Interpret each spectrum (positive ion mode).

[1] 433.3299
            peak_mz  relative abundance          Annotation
             55.055                 100             C4H7+
             67.055                 103             C5H7+
             69.070                  75             C5H9+
             81.070                 112             C6H9+
             83.086                  67            C6H11+
             93.070                  97             C7H9+
             95.086                 193            C7H11+
            107.086                  90            C8H11+
            109.101                 678            C8H13+
            119.086                  72            C9H11+
            121.101                  91            C9H13+
            127.112                 100           C8H15O+
            131.085                  66           C10H11+
            133.101                 165           C10H13+
            135.117                  80           C10H15+
            145.101                 138           C11H13+
            147.117                 123           C11H15+
            149.132                  78           C11H17+
            157.101                  80           C12H13+
            161.132                  87
            162.112                  69
            175.112                 140          C12H15O+
            180.102                 127
            185.096                  75          C13H13O+
            185.133                  65           C14H17+
            193.122                  63         C12H17O2+
            197.132                  72           C15H17+
            253.194                  98
            267.175                  67
            269.191                  77
            273.184                  64
            328.211                  68
            379.301                 210 C27H39O+ (3 H2O lost)
            397.311                 309 C27H41O2+ (2 H2O lost)
            415.321                 626 C27H43O3+ (H2O lost)
            433.332                 999 C27H45O4+ precursor
ID: Ion formula C27H45O4+; adduct and structure open. Class: Steroids and steroid derivatives. Retention time: 3.9 min.

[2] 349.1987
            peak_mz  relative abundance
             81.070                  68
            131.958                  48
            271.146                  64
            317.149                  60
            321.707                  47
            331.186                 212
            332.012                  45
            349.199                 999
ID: Unassigned. Retention time: 4.0 min.

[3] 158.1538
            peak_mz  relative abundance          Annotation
             57.071                 102             C4H9+
            102.092                 413 C5H12NO+ (C4H8 lost)
            116.107                  13
            158.154                 999 C9H20NO+ precursor
ID: Likely formula C9H19NO ([M+H]+, ion C9H20NO+). Retention time: 4.1 min.

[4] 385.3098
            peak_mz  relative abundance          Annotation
             81.070                 137             C6H9+
             83.086                  92            C6H11+
             93.070                 103             C7H9+
             95.086                 218            C7H11+
            105.070                 101             C8H9+
            107.086                 168            C8H11+
            109.102                 154            C8H13+
            111.081                  83           C7H11O+
            113.097                  85
            119.086                 123            C9H11+
            121.101                 132            C9H13+
            129.091                 184          C7H13O2+
            133.101                 154           C10H13+
            135.117                 173           C10H15+
            145.101                 200           C11H13+
            147.117                 171           C11H15+
            149.133                  96           C11H17+
            159.117                 200           C12H15+
            161.133                 170           C12H17+
            171.117                  84           C13H15+
            173.132                  93           C13H17+
            175.148                  85           C13H19+
            185.132                  90           C14H17+
            187.148                 103           C14H19+
            199.148                  92           C15H19+
            201.164                 116           C15H21+
            213.164                 143           C16H21+
            215.179                 158           C16H23+
            227.180                 126
            239.179                 115           C18H23+
            241.195                 105
            253.195                 175           C19H25+
            323.274                 106
            349.289                 189
            367.299                 175 C26H39O+ (H2O lost)
            385.310                 999 C26H41O2+ precursor
ID: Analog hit: 24-oxocholesterol (LMST01010133) | CC(C)C(=O)CCC(C)C1CCC2C3CC=C4CC(O)CCC4(C)C3CCC12C | [M+H-H2O]+ | delta +1.9793 | +O -CH2. Ion formula C26H41O2+. The link is tentative. Retention time: 4.1 min.

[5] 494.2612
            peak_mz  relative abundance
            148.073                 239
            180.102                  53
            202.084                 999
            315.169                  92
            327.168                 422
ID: No annotation. Retention time: 3.9 min.

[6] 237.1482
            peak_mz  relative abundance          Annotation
             55.055                  93             C4H7+
             67.055                 383             C5H7+
             79.055                 135             C6H7+
             81.070                 970             C6H9+
             83.086                  87            C6H11+
             93.070                 316             C7H9+
             95.086                 845            C7H11+
            101.060                  75           C5H9O2+
            105.070                 136             C8H9+
            107.086                 133            C8H11+
            109.065                 239            C7H9O+
            109.101                 390            C8H13+
            111.081                  88           C7H11O+
            119.085                 109            C9H11+
            121.065                 126            C8H9O+
            121.102                 177            C9H13+
            123.117                  95            C9H15+
            127.075                 358          C7H11O2+
            131.085                 130           C10H11+
            133.101                  78           C10H13+
            135.080                 154           C9H11O+
            135.117                 103           C10H15+
            137.096                 114           C9H13O+
            139.075                 257 C8H11O2+ (C6H10O lost)
            145.101                 133 C11H13+ (C3H8O3 lost)
            149.096                  77 C10H13O+ (C4H8O2 lost)
            159.117                 520 C12H15+ (C2H6O3 lost)
            163.112                  85 C11H15O+ (C3H6O2 lost)
            173.132                 419 C13H17+ (CH2O2 + H2O lost)
            177.127                 200 C12H17O+ (C2H4O2 lost)
            183.117                 255 C14H15+ (3 H2O lost)
            191.143                 312 C13H19O+ (CH2O2 lost)
            201.127                 627 C14H17O+ (2 H2O lost)
            201.164                 131
            219.138                 932 C14H19O2+ (H2O lost)
            237.148                 999 C14H21O3+ precursor
ID: Ion formula C14H21O3+; adduct and structure open. Retention time: 4.0 min.

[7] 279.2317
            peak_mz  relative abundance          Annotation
             55.055                  82             C4H7+
             57.071                  88             C4H9+
             67.055                 716             C5H7+
             69.071                 132             C5H9+
             71.086                 232            C5H11+
             81.070                 999             C6H9+
             83.086                  66            C6H11+
             85.102                 143            C6H13+
             91.055                  69
             93.070                 129             C7H9+
             95.086                 842            C7H11+
             99.081                 107           C6H11O+
            107.086                 122            C8H11+
            109.102                 448            C8H13+
            113.097                 218           C7H13O+
            121.102                 186            C9H13+
            123.044                  67           C7H7O2+
            123.117                 253            C9H15+
            131.086                  91           C10H11+
            133.102                 133           C10H13+
            135.117                 103           C10H15+
            137.133                 210           C10H17+
            147.117                 163           C11H15+
            149.024                 303
            149.096                  75          C10H13O+
            149.133                  89           C11H17+
            153.128                  66          C10H17O+
            163.112                  69          C11H15O+
            165.128                 113          C11H17O+
            173.133                  84
            177.127                  87          C12H17O+
            187.148                  90
            209.154                  63 C13H21O2+ (C5H10 lost)
            243.212                  82
            261.221                  86 C18H29O+ (H2O lost)
            279.232                 790 C18H31O2+ precursor
ID: Ion formula C18H31O2+; adduct and structure open. Class: Fatty Acyls. Retention time: 4.1 min.

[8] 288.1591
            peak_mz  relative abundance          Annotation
             69.070                  32
             84.081                  33
             86.097                  44           C5H12N+
            112.076                  53          C6H10NO+
            137.060                 173           C8H9O2+
            152.107                  31
            171.044                  51          C11H7O2+
            175.075                  38
            203.070                 999 C12H11O3+ (C5H11N lost)
            288.159                 520 C17H22NO3+ precursor
ID: Ion formula C17H22NO3+; adduct and structure open. Class: Phenols. Retention time: 4.0 min.

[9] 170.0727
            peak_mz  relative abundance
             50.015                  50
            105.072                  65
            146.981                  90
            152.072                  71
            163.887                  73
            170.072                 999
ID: No annotation. Retention time: 4.2 min.

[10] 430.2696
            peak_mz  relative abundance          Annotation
             55.055                  32
             83.086                  69            C6H11+
            126.091                 103          C7H12NO+
            138.091                  76          C8H12NO+
            162.091                  57         C10H12NO+
            166.086                  91         C9H12NO2+
            168.102                 146         C9H14NO2+
            180.102                 999        C10H14NO2+
            245.165                  58        C15H21N2O+
            260.163                  32
            273.223                  44
            287.175                 113       C17H23N2O2+
            288.159                  68        C17H22NO3+
            293.187                  49       C16H25N2O3+
            305.185                 233       C17H25N2O3+
            430.267                 110 C24H36N3O4+ precursor
ID: Ion formula C24H36N3O4+; adduct and structure open. Retention time: 4.0 min.

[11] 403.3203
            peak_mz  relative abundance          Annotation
             81.071                 123             C6H9+
             83.086                 112            C6H11+
             93.070                 116             C7H9+
             95.086                 215            C7H11+
            105.070                  82             C8H9+
            107.086                 125            C8H11+
            109.101                 131            C8H13+
            111.081                  93           C7H11O+
            113.096                  70           C7H13O+
            119.086                 108            C9H11+
            121.101                 138            C9H13+
            129.091                 201          C7H13O2+
            131.086                  70           C10H11+
            133.102                 106           C10H13+
            135.117                 162           C10H15+
            145.101                 270           C11H13+
            147.117                 151           C11H15+
            149.133                  98           C11H17+
            159.117                 214           C12H15+
            161.133                 108           C12H17+
            171.117                 116           C13H15+
            173.132                  99           C13H17+
            185.133                  76           C14H17+
            187.148                 100           C14H19+
            199.148                 135           C15H19+
            201.164                 119           C15H21+
            213.164                 174           C16H21+
            215.180                 131           C16H23+
            227.179                 177           C17H23+
            239.179                 150
            241.195                 100           C18H25+
            253.196                 227
            349.290                 149 C26H37+ (3 H2O lost)
            367.299                 157 C26H39O+ (2 H2O lost)
            385.310                 999 C26H41O2+ (H2O lost)
            403.324                 232 C26H43O3+ precursor
ID: Ion formula C26H43O3+; adduct and structure open. Class: Steroids and steroid derivatives. Retention time: 4.1 min.

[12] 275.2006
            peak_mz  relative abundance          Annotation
             55.055                  41             C4H7+
             67.055                 111             C5H7+
             69.070                  60             C5H9+
             79.055                  80             C6H7+
             81.071                 119             C6H9+
             83.086                  53            C6H11+
             91.055                 221             C7H7+
             93.070                 126             C7H9+
             95.086                  92            C7H11+
             97.065                  59            C6H9O+
            105.070                 145             C8H9+
            107.049                 131            C7H7O+
            107.086                  78            C8H11+
            109.102                  44            C8H13+
            117.070                  75             C9H9+
            119.086                 282            C9H11+
            121.065                  46            C8H9O+
            121.102                  70            C9H13+
            131.086                 108           C10H11+
            133.101                 302           C10H13+
            135.080                  78           C9H11O+
            135.117                  47           C10H15+
            143.086                  37           C11H11+
            145.101                 100           C11H13+
            147.117                 215           C11H15+
            149.096                  61          C10H13O+
            150.091                  44
            157.101                  58           C12H13+
            159.117                  78           C12H15+
            161.133                  73           C12H17+
            163.112                  56          C11H15O+
            171.117                  48           C13H15+
            173.132                  41           C13H17+
            239.180                  56 C18H23+ (2 H2O lost)
            257.189                  96 C18H25O+ (H2O lost)
            275.201                 999 C18H27O2+ precursor
ID: Ion formula C18H27O2+; adduct and structure open. Class: Fatty Acyls. Retention time: 4.1 min.

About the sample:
Source: Homo sapiens
MS platform: Q Exactive
Extract: methanol-water (1:1)
Treatment: anti-inflammatory diet
Time: visit T3
Clinical group: rheumatoid arthritis
Method: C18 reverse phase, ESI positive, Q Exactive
Material: feces
Title: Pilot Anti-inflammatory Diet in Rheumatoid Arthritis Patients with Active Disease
Tags: rheumatoid arthritis, diet
